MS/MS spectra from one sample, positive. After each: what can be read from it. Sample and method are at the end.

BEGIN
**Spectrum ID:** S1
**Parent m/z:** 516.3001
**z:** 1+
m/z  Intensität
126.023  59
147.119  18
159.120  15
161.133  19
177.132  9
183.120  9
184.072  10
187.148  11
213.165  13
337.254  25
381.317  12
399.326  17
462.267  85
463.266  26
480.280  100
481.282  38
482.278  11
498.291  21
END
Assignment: [M+H]+ of C26H45NO7S: taurohyocholic acid, CC(CCC(=O)NCCS(=O)(=O)O)C1CCC2C3C(O)C(O)C4CC(O)CCC4(C)C3CCC12C, or an isomer much like it. Observed at 387 s.
Assigned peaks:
  126.023 C2H8NO3S+
  147.119 C11H15+
  161.133 C12H17+
  177.132 C9H21OS+
  213.165 C16H21+
  337.254 C24H33O+
  480.280 C26H42NO5S+ loss of 2 H2O
  498.291 C26H44NO6S+ loss of H2O
Ranked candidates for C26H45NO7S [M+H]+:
  0.37 taurohyocholic acid, CC(CCC(=O)NCCS(=O)(=O)O)C1CCC2C3C(O)C(O)C4CC(O)CCC4(C)C3CCC12C
  0.07 CC(CCC(=O)NCCS(=O)(=O)O)C1CCC2C3CC(O)C4CC(O)CCC4(C)C3CC(O)C12C
  0.05 CC(CCC(=O)NCCS(=O)(=O)O)C1CCC2C3(O)CCC4CC(O)CCC4(C)C3CC(O)C12C
  0.51 other

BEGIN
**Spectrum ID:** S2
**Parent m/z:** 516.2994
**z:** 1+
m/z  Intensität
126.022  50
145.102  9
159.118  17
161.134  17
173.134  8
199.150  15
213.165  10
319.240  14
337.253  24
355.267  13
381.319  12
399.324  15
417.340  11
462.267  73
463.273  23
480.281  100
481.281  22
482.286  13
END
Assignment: [M+H]+ of C26H45NO7S: taurohyocholic acid, CC(CCC(=O)NCCS(=O)(=O)O)C1CCC2C3C(O)C(O)C4CC(O)CCC4(C)C3CCC12C, or an isomer much like it. Class: Steroids and steroid derivatives. Observed at 389 s.
Assigned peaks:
  126.022 C2H8NO3S+
  145.102 C11H13+
  159.118 C12H15+
  161.134 C12H17+
  173.134 C13H17+
  199.150 C15H19+
  213.165 C16H21+
  355.267 C24H35O2+
  480.281 C26H42NO5S+ loss of 2 H2O
Ranked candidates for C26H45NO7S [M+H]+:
  0.36 taurohyocholic acid, CC(CCC(=O)NCCS(=O)(=O)O)C1CCC2C3C(O)C(O)C4CC(O)CCC4(C)C3CCC12C
  0.07 CC(CCC(=O)NCCS(=O)(=O)O)C1CCC2C3CC(O)C4CC(O)CCC4(C)C3CC(O)C12C
  0.05 CC(CCC(=O)NCCS(=O)(=O)O)C1CCC2C3(O)CCC4CC(O)CCC4(C)C3CC(O)C12C
  0.52 other

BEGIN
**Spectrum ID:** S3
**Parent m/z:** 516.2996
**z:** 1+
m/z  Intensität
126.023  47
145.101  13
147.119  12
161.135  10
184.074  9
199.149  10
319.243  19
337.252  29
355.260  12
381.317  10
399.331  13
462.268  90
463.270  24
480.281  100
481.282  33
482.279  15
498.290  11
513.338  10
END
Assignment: [M+H]+ of C26H45NO7S: taurohyocholic acid, CC(CCC(=O)NCCS(=O)(=O)O)C1CCC2C3C(O)C(O)C4CC(O)CCC4(C)C3CCC12C, or an isomer much like it. Observed at 391 s.
Assigned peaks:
  126.023 C2H8NO3S+
  147.119 C11H15+
  199.149 C15H19+
  319.243 C24H31+
  480.281 C26H42NO5S+ loss of 2 H2O
  498.290 C26H44NO6S+ loss of H2O
Ranked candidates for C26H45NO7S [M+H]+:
  0.37 taurohyocholic acid, CC(CCC(=O)NCCS(=O)(=O)O)C1CCC2C3C(O)C(O)C4CC(O)CCC4(C)C3CCC12C
  0.07 CC(CCC(=O)NCCS(=O)(=O)O)C1CCC2C3CC(O)C4CC(O)CCC4(C)C3CC(O)C12C
  0.05 CC(CCC(=O)NCCS(=O)(=O)O)C1CCC2C3(O)CCC4CC(O)CCC4(C)C3CC(O)C12C
  0.51 other

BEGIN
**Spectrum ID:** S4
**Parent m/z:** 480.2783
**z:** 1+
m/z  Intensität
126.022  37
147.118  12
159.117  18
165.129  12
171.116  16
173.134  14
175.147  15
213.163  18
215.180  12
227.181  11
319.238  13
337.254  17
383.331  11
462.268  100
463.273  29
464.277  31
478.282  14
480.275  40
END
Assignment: Composition C26H42NO5S+; not identified further. Class: Steroids and steroid derivatives. Observed at 395 s.
Assigned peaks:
  126.022 C2H8NO3S+
  147.118 C11H15+
  159.117 C12H15+
  165.129 C11H17O+
  173.134 C13H17+
  227.181 C17H23+
  337.254 C24H33O+
  462.268 C26H40NO4S+ loss of H2O

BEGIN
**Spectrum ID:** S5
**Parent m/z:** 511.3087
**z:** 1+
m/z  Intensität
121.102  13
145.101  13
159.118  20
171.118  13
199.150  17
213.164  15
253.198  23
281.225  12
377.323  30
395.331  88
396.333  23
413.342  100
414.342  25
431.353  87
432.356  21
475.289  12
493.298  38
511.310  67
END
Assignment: Composition C28H47O6S+; not identified further. This ion alone may not settle the call. Observed at 403 s.
Assigned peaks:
  121.102 C9H13+
  145.101 C11H13+
  159.118 C12H15+
  171.118 C13H15+
  199.150 C15H19+
  253.198 C19H25+
  413.342 C28H45O2+ loss of H2O4S
  431.353 C28H47O3+ loss of SO3
  475.289 C28H43O4S+ loss of 2 H2O
  511.310 C28H47O6S+ (precursor)

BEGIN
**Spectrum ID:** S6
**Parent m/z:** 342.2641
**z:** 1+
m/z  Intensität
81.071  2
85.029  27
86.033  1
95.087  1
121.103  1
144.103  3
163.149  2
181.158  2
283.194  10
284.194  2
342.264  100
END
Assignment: acylcarnitine; CAR 12:1; C19H35NO4; [M+H]+. Observed at 406 s.
Assigned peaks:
  81.071 C6H9+
  85.029 C4H5O2+
  144.103 C7H14NO2+
  163.149 C12H19+
  283.194 C16H27O4+ loss of C3H9N
  342.264 C19H36NO4+ (precursor)

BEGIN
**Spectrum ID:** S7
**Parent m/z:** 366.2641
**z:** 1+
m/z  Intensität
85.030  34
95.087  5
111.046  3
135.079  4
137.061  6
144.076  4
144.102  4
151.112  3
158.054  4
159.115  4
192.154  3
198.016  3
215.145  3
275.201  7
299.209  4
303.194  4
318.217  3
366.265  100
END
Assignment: Composition C21H36NO4+; not identified further. Observed at 406 s.
Assigned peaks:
  85.030 C4H5O2+
  95.087 C7H11+
  137.061 C8H9O2+
  151.112 C10H15O+
  275.201 C18H27O2+ loss of C3H9NO2
  366.265 C21H36NO4+ (precursor)

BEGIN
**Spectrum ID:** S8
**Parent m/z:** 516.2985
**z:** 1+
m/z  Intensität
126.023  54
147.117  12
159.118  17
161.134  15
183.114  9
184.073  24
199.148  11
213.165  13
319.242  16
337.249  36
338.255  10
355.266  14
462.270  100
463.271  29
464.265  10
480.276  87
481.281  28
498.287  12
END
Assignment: [M+H]+ of C26H45NO7S: taurohyocholic acid, CC(CCC(=O)NCCS(=O)(=O)O)C1CCC2C3C(O)C(O)C4CC(O)CCC4(C)C3CCC12C, or an isomer much like it. Class: Steroids and steroid derivatives. Observed at 407 s.
Assigned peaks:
  126.023 C2H8NO3S+
  159.118 C12H15+
  161.134 C12H17+
  184.073 C9H12O4+•
  213.165 C16H21+
  355.266 C24H35O2+
  462.270 C26H40NO4S+ loss of 3 H2O
Ranked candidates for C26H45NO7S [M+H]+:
  0.37 taurohyocholic acid, CC(CCC(=O)NCCS(=O)(=O)O)C1CCC2C3C(O)C(O)C4CC(O)CCC4(C)C3CCC12C
  0.07 CC(CCC(=O)NCCS(=O)(=O)O)C1CCC2C3CC(O)C4CC(O)CCC4(C)C3CC(O)C12C
  0.05 CC(CCC(=O)NCCS(=O)(=O)O)C1CCC2C3(O)CCC4CC(O)CCC4(C)C3CC(O)C12C
  0.51 other

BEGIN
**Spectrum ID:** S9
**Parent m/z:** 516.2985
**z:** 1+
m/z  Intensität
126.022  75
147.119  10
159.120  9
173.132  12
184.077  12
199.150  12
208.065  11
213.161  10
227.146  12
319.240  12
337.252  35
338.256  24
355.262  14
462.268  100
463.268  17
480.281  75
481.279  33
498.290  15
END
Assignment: [M+H]+ of C26H45NO7S: taurohyocholic acid, CC(CCC(=O)NCCS(=O)(=O)O)C1CCC2C3C(O)C(O)C4CC(O)CCC4(C)C3CCC12C, or an isomer much like it. Class: Steroids and steroid derivatives. Observed at 408 s.
Assigned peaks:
  126.022 C2H8NO3S+
  184.077 C12H10NO+
  199.150 C15H19+
  208.065 C7H14NO4S+
  338.256 C16H36NO6+
  480.281 C26H42NO5S+ loss of 2 H2O
  498.290 C26H44NO6S+ loss of H2O
Ranked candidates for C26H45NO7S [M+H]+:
  0.37 taurohyocholic acid, CC(CCC(=O)NCCS(=O)(=O)O)C1CCC2C3C(O)C(O)C4CC(O)CCC4(C)C3CCC12C
  0.07 CC(CCC(=O)NCCS(=O)(=O)O)C1CCC2C3CC(O)C4CC(O)CCC4(C)C3CC(O)C12C
  0.05 CC(CCC(=O)NCCS(=O)(=O)O)C1CCC2C3(O)CCC4CC(O)CCC4(C)C3CC(O)C12C
  0.51 other

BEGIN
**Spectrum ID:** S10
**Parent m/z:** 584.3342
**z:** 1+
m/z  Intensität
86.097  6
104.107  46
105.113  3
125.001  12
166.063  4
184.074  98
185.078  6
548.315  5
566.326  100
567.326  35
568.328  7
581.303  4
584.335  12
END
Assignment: Ion C30H51NO8P+, likely [M+H]+ of C30H50NO8P; structure open. Observed at 425 s.
Assigned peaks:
  86.097 C5H12N+
  104.107 C5H14NO+
  125.001 C2H6O4P+
  184.074 C5H15NO4P+
  548.315 C30H47NO6P+ loss of 2 H2O
  566.326 C30H49NO7P+ loss of H2O
  584.335 C30H51NO8P+ (precursor)

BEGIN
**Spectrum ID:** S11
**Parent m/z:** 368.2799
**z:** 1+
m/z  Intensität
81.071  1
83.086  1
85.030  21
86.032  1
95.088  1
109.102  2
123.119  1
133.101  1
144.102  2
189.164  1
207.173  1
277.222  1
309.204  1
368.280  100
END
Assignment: Composition C21H38NO4+; not identified further. Class: Fatty Acyls. Observed at 428 s.
Assigned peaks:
  81.071 C6H9+
  85.030 C4H5O2+
  109.102 C8H13+
  144.102 C7H14NO2+
  189.164 C14H21+
  368.280 C21H38NO4+ (precursor)

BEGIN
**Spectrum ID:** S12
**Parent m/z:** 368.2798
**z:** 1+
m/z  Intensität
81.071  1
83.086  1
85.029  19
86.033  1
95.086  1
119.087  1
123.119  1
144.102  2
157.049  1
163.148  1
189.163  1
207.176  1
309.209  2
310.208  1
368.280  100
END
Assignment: Fragments are those of a acylcarnitine. Mass fits CAR 14:2, C21H37NO4, as [M+H]+. Observed at 429 s.
Assigned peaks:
  81.071 C6H9+
  85.029 C4H5O2+
  144.102 C7H14NO2+
  207.176 C14H23O+
  309.209 C18H29O4+ loss of C3H9N
  368.280 C21H38NO4+ (precursor)

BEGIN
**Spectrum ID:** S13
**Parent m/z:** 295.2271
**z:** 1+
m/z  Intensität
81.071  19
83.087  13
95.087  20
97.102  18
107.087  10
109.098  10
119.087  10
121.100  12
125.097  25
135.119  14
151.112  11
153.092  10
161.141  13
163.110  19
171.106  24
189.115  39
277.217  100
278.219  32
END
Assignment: Composition C18H31O3+; not identified further. Observed at 432 s.
Assigned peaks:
  81.071 C6H9+
  95.087 C7H11+
  97.102 C7H13+
  107.087 C8H11+
  119.087 C9H11+
  125.097 C8H13O+
  153.092 C9H13O2+
  277.217 C18H29O2+ loss of H2O

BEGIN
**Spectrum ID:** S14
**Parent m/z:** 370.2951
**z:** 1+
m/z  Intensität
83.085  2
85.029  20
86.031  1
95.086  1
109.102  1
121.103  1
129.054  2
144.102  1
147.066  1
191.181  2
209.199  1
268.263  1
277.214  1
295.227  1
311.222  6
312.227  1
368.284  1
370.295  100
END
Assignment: Lipid: CAR 14:1 (C21H39NO4, [M+H]+). Observed at 451 s.
Assigned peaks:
  85.029 C4H5O2+
  121.103 C9H13+
  147.066 C6H11O4+
  191.181 C14H23+
  370.295 C21H40NO4+ (precursor)

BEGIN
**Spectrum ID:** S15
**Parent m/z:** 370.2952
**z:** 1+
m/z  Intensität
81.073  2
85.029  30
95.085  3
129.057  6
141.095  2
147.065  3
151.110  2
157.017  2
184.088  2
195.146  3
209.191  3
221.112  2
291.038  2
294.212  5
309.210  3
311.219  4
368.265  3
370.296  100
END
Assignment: Composition C21H40NO4+; not identified further. Observed at 452 s.
Assigned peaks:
  85.029 C4H5O2+
  209.191 C14H25O+
  370.296 C21H40NO4+ (precursor)

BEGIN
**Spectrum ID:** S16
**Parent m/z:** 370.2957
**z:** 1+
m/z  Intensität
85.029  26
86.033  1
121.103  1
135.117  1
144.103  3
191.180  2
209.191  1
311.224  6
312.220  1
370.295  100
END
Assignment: Level 3: CAR 14:1 | C21H39NO4 | [M+H]+. Observed at 455 s.
Assigned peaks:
  85.029 C4H5O2+
  144.103 C7H14NO2+
  191.180 C14H23+
  311.224 C18H31O4+ loss of C3H9N
  370.295 C21H40NO4+ (precursor)

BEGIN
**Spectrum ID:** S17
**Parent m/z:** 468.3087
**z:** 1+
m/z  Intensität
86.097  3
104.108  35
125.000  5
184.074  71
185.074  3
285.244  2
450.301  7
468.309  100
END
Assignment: Level 3: LPC 14:0 | C22H46NO7P | [M+H]+. Observed at 455 s.
Assigned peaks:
  104.108 C5H14NO+
  125.000 C2H6O4P+
  184.074 C5H15NO4P+
  450.301 C22H45NO6P+ loss of H2O
  468.309 C22H47NO7P+ (precursor)

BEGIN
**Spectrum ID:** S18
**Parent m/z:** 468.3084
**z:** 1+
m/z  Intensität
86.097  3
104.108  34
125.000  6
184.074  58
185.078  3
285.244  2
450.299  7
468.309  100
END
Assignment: lysophosphatidylcholine; LPC 14:0; C22H46NO7P; [M+H]+. Observed at 456 s.
Assigned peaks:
  86.097 C5H12N+
  104.108 C5H14NO+
  125.000 C2H6O4P+
  184.074 C5H15NO4P+
  468.309 C22H47NO7P+ (precursor)

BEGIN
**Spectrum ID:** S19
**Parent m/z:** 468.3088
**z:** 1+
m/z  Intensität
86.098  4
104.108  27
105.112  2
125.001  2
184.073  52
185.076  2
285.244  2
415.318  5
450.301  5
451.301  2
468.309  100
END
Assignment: LPC 14:0, C22H46NO7P, [M+H]+; lysophosphatidylcholine by its class-specific fragments. Observed at 457 s.
Assigned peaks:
  104.108 C5H14NO+
  125.001 C2H6O4P+
  184.073 C9H12O4+•
  450.301 C22H45NO6P+ loss of H2O
  468.309 C22H47NO7P+ (precursor)

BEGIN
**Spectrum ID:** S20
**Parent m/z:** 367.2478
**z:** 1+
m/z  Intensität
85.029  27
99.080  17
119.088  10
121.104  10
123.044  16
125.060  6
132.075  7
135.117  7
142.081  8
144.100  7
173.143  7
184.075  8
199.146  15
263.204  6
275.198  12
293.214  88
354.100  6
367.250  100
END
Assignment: Composition C21H35O5+; not identified further. Observed at 458 s.
Assigned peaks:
  85.029 C4H5O2+
  123.044 C7H7O2+
  125.060 C7H9O2+
  135.117 C10H15+
  263.204 C17H27O2+
  293.214 C18H29O3+ loss of C3H6O2
  367.250 C21H35O5+ (precursor)

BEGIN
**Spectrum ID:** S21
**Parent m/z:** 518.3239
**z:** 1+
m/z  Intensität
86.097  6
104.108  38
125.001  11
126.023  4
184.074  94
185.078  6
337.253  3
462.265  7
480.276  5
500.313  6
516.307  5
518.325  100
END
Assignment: Level 3: LPC 18:3 | C26H48NO7P | [M+H]+. Observed at 463 s.
Assigned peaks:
  86.097 C5H12N+
  104.108 C5H14NO+
  125.001 C2H6O4P+
  184.074 C5H15NO4P+
  462.265 C22H41NO7P+ loss of C4H8
  518.325 C26H49NO7P+ (precursor)

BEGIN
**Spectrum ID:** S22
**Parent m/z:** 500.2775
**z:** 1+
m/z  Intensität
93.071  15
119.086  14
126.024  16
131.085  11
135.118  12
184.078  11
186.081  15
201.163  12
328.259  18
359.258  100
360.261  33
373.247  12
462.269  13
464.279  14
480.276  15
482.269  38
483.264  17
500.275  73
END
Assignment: Formula only (level 4): ion C25H43NO7P+; adduct uncertain. Observed at 463 s.
Assigned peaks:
  93.071 C7H9+
  119.086 C9H11+
  135.118 C10H15+
  482.269 C25H41NO6P+ loss of H2O
  500.275 C25H43NO7P+ (precursor)

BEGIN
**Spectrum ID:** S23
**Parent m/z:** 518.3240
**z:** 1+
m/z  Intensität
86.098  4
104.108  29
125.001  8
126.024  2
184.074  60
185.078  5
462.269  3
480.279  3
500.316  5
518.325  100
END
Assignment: Lipid: LPC 18:3 (C26H48NO7P, [M+H]+). Observed at 464 s.
Assigned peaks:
  86.098 C5H12N+
  104.108 C5H14NO+
  125.001 C2H6O4P+
  184.074 C5H15NO4P+
  500.316 C26H47NO6P+ loss of H2O
  518.325 C26H49NO7P+ (precursor)

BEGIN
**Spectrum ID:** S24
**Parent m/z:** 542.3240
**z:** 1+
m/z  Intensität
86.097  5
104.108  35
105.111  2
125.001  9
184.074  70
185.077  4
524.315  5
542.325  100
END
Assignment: LPC 20:5, C28H48NO7P, [M+H]+; lysophosphatidylcholine by its class-specific fragments. The chain is known only by its carbons and double bonds. Observed at 466 s.
Assigned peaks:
  86.097 C5H12N+
  104.108 C5H14NO+
  125.001 C2H6O4P+
  184.074 C5H15NO4P+
  524.315 C28H47NO6P+ loss of H2O
  542.325 C28H49NO7P+ (precursor)

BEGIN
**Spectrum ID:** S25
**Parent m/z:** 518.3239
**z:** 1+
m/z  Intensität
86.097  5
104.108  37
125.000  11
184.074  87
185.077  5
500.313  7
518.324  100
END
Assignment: Fragments are those of a lysophosphatidylcholine. Mass fits LPC 18:3, C26H48NO7P, as [M+H]+. Observed at 467 s.
Assigned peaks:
  86.097 C5H12N+
  104.108 C5H14NO+
  125.000 C2H6O4P+
  184.074 C5H15NO4P+
  518.324 C26H49NO7P+ (precursor)

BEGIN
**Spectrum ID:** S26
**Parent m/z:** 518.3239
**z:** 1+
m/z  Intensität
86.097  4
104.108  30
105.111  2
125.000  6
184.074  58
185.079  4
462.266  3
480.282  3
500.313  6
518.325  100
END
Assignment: lysophosphatidylcholine; LPC 18:3; C26H48NO7P; [M+H]+. Observed at 468 s.
Assigned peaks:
  86.097 C5H12N+
  104.108 C5H14NO+
  125.000 C2H6O4P+
  184.074 C5H15NO4P+
  462.266 C22H41NO7P+ loss of C4H8
  518.325 C26H49NO7P+ (precursor)

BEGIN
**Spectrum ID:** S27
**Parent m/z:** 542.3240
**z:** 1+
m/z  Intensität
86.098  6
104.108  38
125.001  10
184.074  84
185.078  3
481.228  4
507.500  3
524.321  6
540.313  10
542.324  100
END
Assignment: LPC 20:5, C28H48NO7P, [M+H]+; lysophosphatidylcholine by its class-specific fragments. The chain is known only by its carbons and double bonds. Observed at 468 s.
Assigned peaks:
  104.108 C5H14NO+
  125.001 C2H6O4P+
  184.074 C5H15NO4P+
  542.324 C28H49NO7P+ (precursor)

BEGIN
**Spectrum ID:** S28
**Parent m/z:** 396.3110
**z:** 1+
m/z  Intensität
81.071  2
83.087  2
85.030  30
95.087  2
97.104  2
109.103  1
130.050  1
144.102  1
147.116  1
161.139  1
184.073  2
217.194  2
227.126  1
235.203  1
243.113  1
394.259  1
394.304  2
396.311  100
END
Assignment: acylcarnitine; CAR 16:2; C23H41NO4; [M+H]+. Observed at 469 s.
Assigned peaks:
  81.071 C6H9+
  83.087 C6H11+
  85.030 C4H5O2+
  95.087 C7H11+
  396.311 C23H42NO4+ (precursor)

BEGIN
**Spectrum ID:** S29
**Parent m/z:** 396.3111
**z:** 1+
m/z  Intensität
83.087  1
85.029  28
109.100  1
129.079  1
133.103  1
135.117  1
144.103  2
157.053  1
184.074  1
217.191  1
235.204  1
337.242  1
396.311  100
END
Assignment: CAR 16:2, C23H41NO4, [M+H]+; acylcarnitine by its class-specific fragments. The chain is known only by its carbons and double bonds. Observed at 470 s.
Assigned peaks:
  83.087 C6H11+
  85.029 C4H5O2+
  144.103 C7H14NO2+
  396.311 C23H42NO4+ (precursor)

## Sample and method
Species: Mus musculus
Mass spectrometer: maXis 4G
Study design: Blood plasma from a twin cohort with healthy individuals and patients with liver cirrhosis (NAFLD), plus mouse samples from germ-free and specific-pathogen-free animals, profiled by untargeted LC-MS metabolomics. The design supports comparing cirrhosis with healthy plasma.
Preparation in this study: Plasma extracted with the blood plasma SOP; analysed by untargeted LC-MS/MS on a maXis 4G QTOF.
Group: germ-free mouse
Data set: Nobel twin study blood plasma
